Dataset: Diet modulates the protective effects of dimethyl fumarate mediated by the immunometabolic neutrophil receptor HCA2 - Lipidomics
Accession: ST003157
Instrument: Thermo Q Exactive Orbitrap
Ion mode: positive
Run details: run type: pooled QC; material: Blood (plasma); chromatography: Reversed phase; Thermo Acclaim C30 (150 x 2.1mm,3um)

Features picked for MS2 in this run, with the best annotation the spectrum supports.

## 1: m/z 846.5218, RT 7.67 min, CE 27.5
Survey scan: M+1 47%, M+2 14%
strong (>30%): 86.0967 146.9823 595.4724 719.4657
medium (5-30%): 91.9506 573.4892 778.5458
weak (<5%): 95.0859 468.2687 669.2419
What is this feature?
Unknown.

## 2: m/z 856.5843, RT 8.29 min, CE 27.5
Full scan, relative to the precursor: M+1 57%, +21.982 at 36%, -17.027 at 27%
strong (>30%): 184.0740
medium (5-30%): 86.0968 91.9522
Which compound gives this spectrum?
Lipid: PC 42:9 (C50H82NO8P, [M+H]+).
Annotated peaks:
- 86.0968 = C5H12N+
- 184.0740 = C5H15NO4P+

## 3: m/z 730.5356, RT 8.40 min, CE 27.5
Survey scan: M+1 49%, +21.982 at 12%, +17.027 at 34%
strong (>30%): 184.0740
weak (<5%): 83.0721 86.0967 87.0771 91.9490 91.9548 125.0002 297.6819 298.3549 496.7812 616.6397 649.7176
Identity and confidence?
Level 3: PC 32:2 | C40H76NO8P | [M+H]+.
Annotated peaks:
- 184.0740 = C5H15NO4P+

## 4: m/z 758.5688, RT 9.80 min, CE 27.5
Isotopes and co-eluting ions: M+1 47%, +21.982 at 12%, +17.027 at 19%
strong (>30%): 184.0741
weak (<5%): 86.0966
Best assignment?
Lipid PC 34:2 (C42H80NO8P, [M+H]+); chains and positions are not fixed. (p = 0.99).
Annotated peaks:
- 184.0741 = C5H15NO4P+

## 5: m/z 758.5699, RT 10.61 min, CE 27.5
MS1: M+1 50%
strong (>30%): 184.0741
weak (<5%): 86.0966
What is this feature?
Lipid PC 34:2 (C42H80NO8P, [M+H]+); chains and positions are not fixed. (p = 0.99).
Annotated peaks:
- 86.0966 = C5H12N+
- 184.0741 = C5H15NO4P+

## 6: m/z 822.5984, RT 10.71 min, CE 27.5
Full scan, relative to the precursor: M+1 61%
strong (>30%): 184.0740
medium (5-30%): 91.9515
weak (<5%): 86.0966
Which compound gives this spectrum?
Ion formula C47H85NO8P+; adduct and structure open. Likely class: Glycerophospholipids. (p = 0.99).
Annotated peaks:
- 86.0966 = C5H12N+
- 184.0740 = C5H15NO4P+

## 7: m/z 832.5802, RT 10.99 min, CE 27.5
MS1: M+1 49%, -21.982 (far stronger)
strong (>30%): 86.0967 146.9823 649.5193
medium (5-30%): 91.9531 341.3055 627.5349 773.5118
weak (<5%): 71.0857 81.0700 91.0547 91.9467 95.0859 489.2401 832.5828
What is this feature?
Ion C46H84NNaO8P+, likely [M+Na]+ of C46H84NO8P; structure open. Likely class: Glycerophospholipids. (p = 0.94).
Annotated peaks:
- 86.0967 = C5H12N+
- 146.9823 = C2H5NaO4P+
- 341.3055 = C21H41O3+
- 489.2401 = C25H39NaO6P+
- 773.5118 = C43H75NaO8P+ (C3H9N lost)
- 832.5828 = C46H84NNaO8P+ (precursor)

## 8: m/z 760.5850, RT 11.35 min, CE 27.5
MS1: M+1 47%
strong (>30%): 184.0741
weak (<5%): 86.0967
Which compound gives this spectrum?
Ion C42H83NO8P+, likely [M+H]+ of C42H82NO8P; structure open. Likely class: Glycerophospholipids. (p = 0.94).
Annotated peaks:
- 184.0741 = C5H15NO4P+

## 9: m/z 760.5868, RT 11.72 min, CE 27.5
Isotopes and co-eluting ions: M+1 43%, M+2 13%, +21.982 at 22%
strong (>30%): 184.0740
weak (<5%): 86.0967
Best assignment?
Ion C42H83NO8P+, likely [M+H]+ of C42H82NO8P; structure open. Likely class: Glycerophospholipids. (p = 0.94).
Annotated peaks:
- 184.0740 = C5H15NO4P+

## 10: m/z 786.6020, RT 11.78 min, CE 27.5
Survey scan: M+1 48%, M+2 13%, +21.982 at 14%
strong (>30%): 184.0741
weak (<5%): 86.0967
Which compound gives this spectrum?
Ion formula C44H85NO8P+; adduct and structure open. Likely class: Glycerophospholipids. (p = 1.00).
Annotated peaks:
- 184.0741 = C5H15NO4P+

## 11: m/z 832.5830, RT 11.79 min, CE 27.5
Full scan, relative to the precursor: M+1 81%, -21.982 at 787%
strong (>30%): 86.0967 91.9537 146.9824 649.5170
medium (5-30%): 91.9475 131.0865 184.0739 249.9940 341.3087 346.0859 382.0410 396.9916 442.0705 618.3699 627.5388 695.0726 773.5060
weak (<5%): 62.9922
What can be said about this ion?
Ion C46H84NNaO8P+, likely [M+Na]+ of C46H84NO8P; structure open. Likely class: Glycerophospholipids. (p = 0.93).
Annotated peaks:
- 86.0967 = C5H12N+
- 131.0865 = C10H11+
- 146.9824 = C2H5NaO4P+
- 773.5060 = C43H75NaO8P+ (C3H9N lost)

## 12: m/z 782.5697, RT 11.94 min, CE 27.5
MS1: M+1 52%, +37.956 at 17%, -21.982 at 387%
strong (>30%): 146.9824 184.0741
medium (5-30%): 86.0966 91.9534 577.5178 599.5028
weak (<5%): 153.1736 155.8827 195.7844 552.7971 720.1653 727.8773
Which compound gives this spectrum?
Ion formula C42H82NNaO8P+; adduct and structure open. Likely class: Glycerophospholipids. (p = 0.97).
Annotated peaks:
- 86.0966 = C5H12N+
- 146.9824 = C2H5NaO4P+

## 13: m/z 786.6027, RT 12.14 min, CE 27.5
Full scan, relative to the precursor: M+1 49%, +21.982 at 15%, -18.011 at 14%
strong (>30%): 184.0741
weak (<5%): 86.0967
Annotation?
Ion formula C44H85NO8P+; adduct and structure open. Likely class: Glycerophospholipids. (p = 1.00).
Annotated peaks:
- 184.0741 = C5H15NO4P+

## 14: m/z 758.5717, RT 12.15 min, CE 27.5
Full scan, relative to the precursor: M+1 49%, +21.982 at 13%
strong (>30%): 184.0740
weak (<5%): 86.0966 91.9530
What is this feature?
PC 34:2, C42H80NO8P, [M+H]+; phosphatidylcholine by its class-specific fragments.
Annotated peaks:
- 86.0966 = C5H12N+
- 184.0740 = C5H15NO4P+

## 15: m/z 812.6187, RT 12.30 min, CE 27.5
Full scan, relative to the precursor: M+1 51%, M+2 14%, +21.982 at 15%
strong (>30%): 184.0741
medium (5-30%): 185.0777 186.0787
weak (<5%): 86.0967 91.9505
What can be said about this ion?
[M+H]+ of PC 38:3, C46H86NO8P (rule-based lipid annotation).
Annotated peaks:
- 86.0967 = C5H12N+
- 184.0741 = C5H15NO4P+

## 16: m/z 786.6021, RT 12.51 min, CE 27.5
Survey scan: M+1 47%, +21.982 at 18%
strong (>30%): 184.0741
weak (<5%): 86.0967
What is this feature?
Ion formula C44H85NO8P+; adduct and structure open. Likely class: Glycerophospholipids. (p = 1.00).
Annotated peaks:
- 184.0741 = C5H15NO4P+

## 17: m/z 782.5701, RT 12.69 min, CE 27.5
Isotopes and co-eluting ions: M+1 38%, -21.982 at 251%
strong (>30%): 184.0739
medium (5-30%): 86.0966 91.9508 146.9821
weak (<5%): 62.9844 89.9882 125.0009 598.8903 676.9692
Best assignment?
Ion formula C42H82NNaO8P+; adduct and structure open. Likely class: Glycerophospholipids. (p = 0.95).
Annotated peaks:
- 86.0966 = C5H12N+
- 146.9821 = C2H5NaO4P+

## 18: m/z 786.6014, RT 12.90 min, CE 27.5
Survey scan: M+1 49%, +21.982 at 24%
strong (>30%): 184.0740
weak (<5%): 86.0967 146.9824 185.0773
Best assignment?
Ion formula C44H85NO8P+; adduct and structure open. Likely class: Glycerophospholipids. (p = 1.00).
Annotated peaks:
- 86.0967 = C5H12N+
- 184.0740 = C5H15NO4P+

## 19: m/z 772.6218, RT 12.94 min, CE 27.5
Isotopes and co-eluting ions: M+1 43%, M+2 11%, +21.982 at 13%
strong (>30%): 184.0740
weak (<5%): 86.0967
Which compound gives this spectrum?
[M+H]+ of PC O-36:2, C44H86NO7P (rule-based lipid annotation).
Annotated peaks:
- 184.0740 = C5H15NO4P+

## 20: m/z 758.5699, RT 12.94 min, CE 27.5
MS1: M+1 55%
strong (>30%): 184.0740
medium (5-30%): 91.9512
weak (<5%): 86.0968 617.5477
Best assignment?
Level 3: PC 34:2 | C42H80NO8P | [M+H]+.
Annotated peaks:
- 86.0968 = C5H12N+
- 184.0740 = C5H15NO4P+

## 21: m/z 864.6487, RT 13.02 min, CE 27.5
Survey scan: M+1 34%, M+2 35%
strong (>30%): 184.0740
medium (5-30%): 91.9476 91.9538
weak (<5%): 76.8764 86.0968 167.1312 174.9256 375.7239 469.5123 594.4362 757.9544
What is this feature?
phosphatidylcholine; PC 42:5; C50H90NO8P; [M+H]+. Only the total of carbons and double bonds is known.
Annotated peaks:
- 184.0740 = C5H15NO4P+

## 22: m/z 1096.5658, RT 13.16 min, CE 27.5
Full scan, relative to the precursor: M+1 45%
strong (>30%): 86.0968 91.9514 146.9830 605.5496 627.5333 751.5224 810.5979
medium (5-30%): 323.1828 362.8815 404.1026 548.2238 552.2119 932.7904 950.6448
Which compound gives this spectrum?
Unassigned.
